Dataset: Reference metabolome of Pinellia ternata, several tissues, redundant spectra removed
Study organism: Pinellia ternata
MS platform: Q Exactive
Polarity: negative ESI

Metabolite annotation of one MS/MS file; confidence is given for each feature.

Scan(id="F1", z="1-", parentMz=133.0143, collisionEnergy=27.5, x=np.array([71.014,72.993,89.024,115.004,116.007,133.014]), h=np.array([67,17,8,100,5,25]), ion=["C3H3O2- (loss of CH2O3)","C2HO3- (loss of C2H4O2)","C3H5O3- (loss of CO2)","C4H3O4- (loss of H2O)","","C4H5O5- precursor"])
ID: Ion formula C4H5O5-; adduct and structure open. Likely class: Hydroxy acids and derivatives.

Scan(id="F2", z="1-", parentMz=149.0608, collisionEnergy=27.5, x=np.array([94.993,102.048,103.055,130.042,131.050,132.053,149.061]), h=np.array([7,4,12,60,100,5,7]), ion=["","","C8H7- (loss of CH2O2)","C9H6O-•","C9H7O- (loss of H2O)","","C9H9O2- precursor"])
ID: Precursor ion composition C9H9O2-; no structure assigned.

Scan(id="F3", z="1-", parentMz=165.0556, collisionEnergy=27.5, x=np.array([119.050,121.030,129.035,130.043,146.037,147.045,165.056]), h=np.array([22,15,26,7,7,100,29]), ion=["C8H7O- (loss of CH2O2)","","C9H5O- (loss of 2 H2O)","","","C9H7O2- (loss of H2O)","C9H9O3- precursor"])
ID: [M-H]- of C9H10O3. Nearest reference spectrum Caffeyl alcohol, OCC=Cc1ccc(O)c(O)c1; the fit is partial, so an isomer is as likely. (Cinnamyl alcohols)

Scan(id="F4", z="1-", parentMz=165.0557, collisionEnergy=27.5, x=np.array([119.050,121.009,121.030,129.035,130.043,146.037,147.045,148.049,165.056]), h=np.array([23,5,48,25,6,7,100,4,31]), ion=["C8H7O- (loss of CH2O2)","","","C9H5O- (loss of 2 H2O)","","","C9H7O2- (loss of H2O)","","C9H9O3- precursor"])
ID: Tentative: Caffeyl alcohol (C9H10O3, [M-H]-), OCC=Cc1ccc(O)c(O)c1, or a close isomer.

Scan(id="F5", z="1-", parentMz=165.0557, collisionEnergy=27.5, x=np.array([93.035,119.050,121.030,122.038,129.035,147.045,150.032,165.056]), h=np.array([9,6,58,22,8,33,100,18]), ion=["C6H5O- (loss of C3H4O2)","C8H7O- (loss of CH2O2)","C7H5O2- (loss of C2H4O)","C7H6O2-•","C9H5O- (loss of 2 H2O)","C9H7O2- (loss of H2O)","C8H6O3-•","C9H9O3- precursor"])
ID: Ion formula C9H9O3-; adduct and structure open. Likely class: Phenols.

Scan(id="F6", z="1-", parentMz=173.1043, collisionEnergy=27.5, x=np.array([131.083,173.104]), h=np.array([100,7]), ion=["C5H11N2O2- (loss of CH2N2)","C6H13N4O2- precursor"])
ID: [M-H]- of C6H14N4O2: Arginine, NC(N)=NCCCC(N)C(=O)O. Likely class: Carboxylic acids and derivatives.
Candidates for C6H14N4O2 [M-H]-, with the chance of each: 92% Arginine, NC(N)=NCCCC(N)C(=O)O; 8% something else

Scan(id="F7", z="1-", parentMz=191.0197, collisionEnergy=27.5, x=np.array([57.034,85.030,87.009,111.009,116.928,129.020,147.009,163.003,191.019]), h=np.array([5,35,44,100,11,5,4,6,14]), ion=["C3H5O-","C4H5O2-","C3H3O3-","C5H3O3- (loss of CH4O4)","","C5H5O4- (loss of CH2O3)","","","C6H7O7- precursor"])
ID: Putatively Citric acid (C6H8O7, [M-H]-): C(O)(CC(=O)O)(CC(=O)O)C(=O)O. Compound class: Carboxylic acids and derivatives.

Scan(id="F8", z="1-", parentMz=202.1449, collisionEnergy=27.5, x=np.array([59.014,72.045,99.926,113.097,130.088,141.936,156.139,174.992,184.135,200.129,202.145]), h=np.array([4,1,2,1,1,2,3,1,2,3,100]), ion=["C2H3O2-","C3H6NO-","","C7H13O- (loss of C3H7NO2)","C6H12NO2- (loss of C4H8O)","","C9H18NO- (loss of CH2O2)","","C10H18NO2- (loss of H2O)","","C10H20NO3- precursor"])
ID: Ion formula C10H20NO3-; adduct and structure open.
